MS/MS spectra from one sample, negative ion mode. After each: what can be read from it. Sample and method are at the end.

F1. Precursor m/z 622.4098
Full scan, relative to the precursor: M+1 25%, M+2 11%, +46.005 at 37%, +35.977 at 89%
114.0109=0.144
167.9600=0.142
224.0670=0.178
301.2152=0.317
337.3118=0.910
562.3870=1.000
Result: Level 3: LPC 22:1 | C30H60NO7P | [M+HCOO]-. It comes off at 4.0 min. Energy setting: 25.
Peak assignments: 562.3870: C29H57NO7P- (C2H4O2 lost); 337.3118: C22H41O2-

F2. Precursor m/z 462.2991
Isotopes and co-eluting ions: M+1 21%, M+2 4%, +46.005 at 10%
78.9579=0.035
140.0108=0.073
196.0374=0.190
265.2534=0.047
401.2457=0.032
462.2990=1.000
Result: Ion formula C23H45NO6P-; adduct and structure open. Class: Glycerophospholipids. It comes off at 2.4 min. Energy setting: 25.
Peak assignments: 462.2990: precursor; 401.2457: C21H38O5P- (C2H7NO lost); 265.2534: C18H33O-; 196.0374: C5H11NO5P-; 140.0108: C2H7NO4P-

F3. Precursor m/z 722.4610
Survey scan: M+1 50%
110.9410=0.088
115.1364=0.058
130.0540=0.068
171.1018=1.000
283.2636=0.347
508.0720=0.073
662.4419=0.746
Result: Ion C36H69NO11P-, likely [M+HCOO]- of C35H68NO9P; structure open. Class: Glycerophospholipids. It comes off at 3.5 min. Energy setting: 25.
Peak assignments: 283.2636: C18H35O2-; 171.1018: C9H15O3-

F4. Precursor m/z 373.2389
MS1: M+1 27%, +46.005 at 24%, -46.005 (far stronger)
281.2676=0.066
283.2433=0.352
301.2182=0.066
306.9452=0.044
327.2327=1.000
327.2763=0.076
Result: Ion formula C23H33O4-; adduct and structure open. It comes off at 2.8 min. Energy setting: 25.
Peak assignments: 327.2327: C22H31O2- (CH2O2 lost); 283.2433: C21H31- (C2H2O4 lost)

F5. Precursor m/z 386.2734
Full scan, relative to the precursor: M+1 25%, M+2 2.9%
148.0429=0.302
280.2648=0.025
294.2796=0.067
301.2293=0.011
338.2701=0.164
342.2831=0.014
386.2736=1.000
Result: [M-H]- of C21H41NO3S: Met-C16:0, CCCCCCCCCCCCCCCC(=O)NC(CCSC)C(=O)O, or an isomer much like it. Class: Carboxylic acids and derivatives. It comes off at 2.9 min. Energy setting: 25.
Candidates for C21H41NO3S [M-H]-, with the chance of each: Met-C16:0, CCCCCCCCCCCCCCCC(=O)NC(CCSC)C(=O)O, p=0.94; none of these, p=0.06
Peak assignments: 386.2736: precursor; 342.2831: C20H40NOS- (CO2 lost); 338.2701: C20H36NO3- (CH4S lost); 294.2796: C19H36NO- (C2H4O2S lost); 280.2648: C18H34NO-; 148.0429: C5H10NO2S-

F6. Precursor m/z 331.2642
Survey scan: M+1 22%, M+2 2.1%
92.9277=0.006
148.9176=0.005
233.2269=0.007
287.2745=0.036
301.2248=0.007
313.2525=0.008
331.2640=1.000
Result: Ion formula C22H35O2-; adduct and structure open. Class: Fatty Acyls. It comes off at 4.1 min. Energy setting: 25.
Peak assignments: 331.2640: precursor; 313.2525: C22H33O- (H2O lost); 287.2745: C21H35- (CO2 lost); 233.2269: C17H29- (C5H6O2 lost)

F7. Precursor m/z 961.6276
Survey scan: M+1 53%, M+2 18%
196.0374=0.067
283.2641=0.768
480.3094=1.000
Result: Ion formula C46H95N2O14P2-; adduct and structure open. Class: Glycerophospholipids. It comes off at 2.9 min. Energy setting: 25.
Peak assignments: 480.3094: C23H47NO7P-; 283.2641: C18H35O2-; 196.0374: C5H11NO5P-

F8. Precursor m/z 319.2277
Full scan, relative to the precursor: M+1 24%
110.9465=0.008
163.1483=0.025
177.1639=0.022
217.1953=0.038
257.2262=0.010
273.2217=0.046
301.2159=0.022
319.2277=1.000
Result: Ion formula C20H31O3-; adduct and structure open. It comes off at 2.3 min. Energy setting: 25.
Peak assignments: 319.2277: precursor; 273.2217: C19H29O- (CH2O2 lost); 217.1953: C16H25-; 177.1639: C13H21-; 163.1483: C12H19-

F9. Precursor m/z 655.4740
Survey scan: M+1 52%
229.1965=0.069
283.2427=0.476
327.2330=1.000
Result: Ion formula C44H63O4-; adduct and structure open. Class: Fatty Acyls. It comes off at 2.8 min. Energy setting: 25.
Peak assignments: 327.2330: C22H31O2-; 283.2427: C21H31-; 229.1965: C17H25-

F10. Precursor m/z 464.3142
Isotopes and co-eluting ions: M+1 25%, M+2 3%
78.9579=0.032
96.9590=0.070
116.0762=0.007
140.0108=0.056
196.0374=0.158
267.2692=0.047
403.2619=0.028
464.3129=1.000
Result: Ion formula C23H47NO6P-; adduct and structure open. Class: Glycerophospholipids. It comes off at 3.3 min. Energy setting: 25.
Peak assignments: 464.3129: precursor; 403.2619: C21H40O5P- (C2H7NO lost); 267.2692: C18H35O-; 196.0374: C5H11NO5P-; 140.0108: C2H7NO4P-

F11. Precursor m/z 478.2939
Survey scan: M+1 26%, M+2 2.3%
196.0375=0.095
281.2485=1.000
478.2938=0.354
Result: Ion formula C23H45NO7P-; adduct and structure open. Class: Glycerophospholipids. Possibly formed in the source. It comes off at 2.2 min. Energy setting: 25.
Peak assignments: 478.2938: precursor; 281.2485: C18H33O2-; 196.0375: C5H11NO5P-

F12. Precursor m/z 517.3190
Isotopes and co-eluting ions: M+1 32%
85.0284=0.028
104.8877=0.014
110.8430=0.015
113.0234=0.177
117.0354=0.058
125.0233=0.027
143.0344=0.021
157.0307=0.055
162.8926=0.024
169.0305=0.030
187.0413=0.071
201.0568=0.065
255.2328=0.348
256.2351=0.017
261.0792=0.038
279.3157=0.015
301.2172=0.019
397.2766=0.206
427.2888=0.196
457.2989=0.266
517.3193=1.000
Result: No confident match or formula. It comes off at 3.0 min. Energy setting: 25.

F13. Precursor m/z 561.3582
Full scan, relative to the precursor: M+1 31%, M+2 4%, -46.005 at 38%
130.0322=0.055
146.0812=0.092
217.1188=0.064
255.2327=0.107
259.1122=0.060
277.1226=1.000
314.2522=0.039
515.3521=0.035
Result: Ion formula C28H53N2O7S-; adduct and structure open. It comes off at 3.5 min. Energy setting: 25.
Peak assignments: 255.2327: C16H31O2-; 217.1188: C9H17N2O4-; 146.0812: C6H12NO3-; 130.0322: C5H8NOS-

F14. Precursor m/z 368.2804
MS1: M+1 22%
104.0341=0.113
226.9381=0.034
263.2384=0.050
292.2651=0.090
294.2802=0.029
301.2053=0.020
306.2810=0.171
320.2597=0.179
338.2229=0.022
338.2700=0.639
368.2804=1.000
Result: Ion C21H38NO4-, likely [M-H]- of C21H39NO4; structure open. Class: Carboxylic acids and derivatives. It comes off at 2.4 min. Energy setting: 25.
Peak assignments: 368.2804: precursor; 338.2700: C20H36NO3- (CH2O lost); 320.2597: C20H34NO2- (CH4O2 lost); 294.2802: C19H36NO- (C2H2O3 lost); 292.2651: C19H34NO- (C2H4O3 lost); 263.2384: C18H31O-

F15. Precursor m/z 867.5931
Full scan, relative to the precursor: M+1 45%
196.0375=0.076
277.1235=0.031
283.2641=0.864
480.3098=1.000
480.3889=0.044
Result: No confident match or formula. It comes off at 2.9 min. Energy setting: 25.

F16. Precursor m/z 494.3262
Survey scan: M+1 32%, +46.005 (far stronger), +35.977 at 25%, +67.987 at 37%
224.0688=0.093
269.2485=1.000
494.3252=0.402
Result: Ion C24H49NO7P-, likely [M-H]- of C24H50NO7P; structure open. Class: Glycerophospholipids. It comes off at 2.3 min. Energy setting: 25.
Peak assignments: 494.3252: precursor; 269.2485: C17H33O2-; 224.0688: C7H15NO5P-

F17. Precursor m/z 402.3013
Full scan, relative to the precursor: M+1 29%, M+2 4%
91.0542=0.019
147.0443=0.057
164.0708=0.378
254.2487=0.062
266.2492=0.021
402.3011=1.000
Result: Ion formula C25H40NO3-; adduct and structure open. Class: Carboxylic acids and derivatives. It comes off at 3.4 min. Energy setting: 25.
Peak assignments: 402.3011: precursor; 266.2492: C17H32NO-; 254.2487: C16H32NO-; 164.0708: C9H10NO2-; 147.0443: C9H7O2-

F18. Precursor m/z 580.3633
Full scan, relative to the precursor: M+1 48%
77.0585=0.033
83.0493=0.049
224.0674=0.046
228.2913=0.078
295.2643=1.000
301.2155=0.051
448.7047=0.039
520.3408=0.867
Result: Lipid: LPC 19:1 (C27H54NO7P, [M+HCOO]-). It comes off at 2.4 min. Energy setting: 25.
Peak assignments: 520.3408: C26H51NO7P- (C2H4O2 lost); 295.2643: C19H35O2-; 83.0493: C5H7O-

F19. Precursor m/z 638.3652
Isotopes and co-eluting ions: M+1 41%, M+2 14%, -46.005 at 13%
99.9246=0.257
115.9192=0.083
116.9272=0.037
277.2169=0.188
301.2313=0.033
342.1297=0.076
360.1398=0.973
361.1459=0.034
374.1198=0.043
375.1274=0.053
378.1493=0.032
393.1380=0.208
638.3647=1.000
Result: The ion is best explained as C34H49FN7O2S-. It comes off at 2.6 min. Energy setting: 25.
Peak assignments: 638.3647: precursor; 393.1380: C21H21N4O2S-; 375.1274: C21H19N4OS-; 374.1198: C16H17FN7OS-; 360.1398: C23H19FNO2-; 342.1297: C23H17FNO-

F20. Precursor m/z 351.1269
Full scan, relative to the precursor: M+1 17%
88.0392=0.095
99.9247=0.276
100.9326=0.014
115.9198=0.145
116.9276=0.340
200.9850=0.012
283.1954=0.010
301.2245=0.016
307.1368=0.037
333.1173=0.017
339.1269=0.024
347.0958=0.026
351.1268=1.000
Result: Unknown. It comes off at 2.4 min. Energy setting: 25.

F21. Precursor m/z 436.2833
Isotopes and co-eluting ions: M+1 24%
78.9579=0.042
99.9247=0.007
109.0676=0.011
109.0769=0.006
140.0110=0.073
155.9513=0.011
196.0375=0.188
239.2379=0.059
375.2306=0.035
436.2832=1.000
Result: Ion formula C21H43NO6P-; adduct and structure open. Class: Glycerophospholipids. It comes off at 2.3 min. Energy setting: 25.
Peak assignments: 436.2832: precursor; 375.2306: C19H36O5P- (C2H7NO lost); 239.2379: C16H31O-; 196.0375: C5H11NO5P-; 140.0110: C2H7NO4P-

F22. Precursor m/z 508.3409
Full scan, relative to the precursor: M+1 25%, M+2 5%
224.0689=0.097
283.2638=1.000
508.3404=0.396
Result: Ion C25H51NO7P-, likely [M-H]- of C25H52NO7P; structure open. Class: Glycerophospholipids. It comes off at 2.7 min. Energy setting: 25.
Candidates for C25H52NO7P [M-H]-, with the chance of each: CCCCCCCCCCCCCCCCCC(=O)OCC(O)COP(=O)(O)OCCN(C)C, p=0.47; none of these, p=0.53
Peak assignments: 508.3404: precursor; 283.2638: C18H35O2-; 224.0689: C7H15NO5P-

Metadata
Instrument: Thermo Q Exactive Plus Orbitrap
Sample: run type: pooled QC; method: negative mode, reversed phase C18; chromatography: Reversed phase; ACQUITY UPLC CSH C18 (100 x 2.1mm,1.7um); material: Liver
Study: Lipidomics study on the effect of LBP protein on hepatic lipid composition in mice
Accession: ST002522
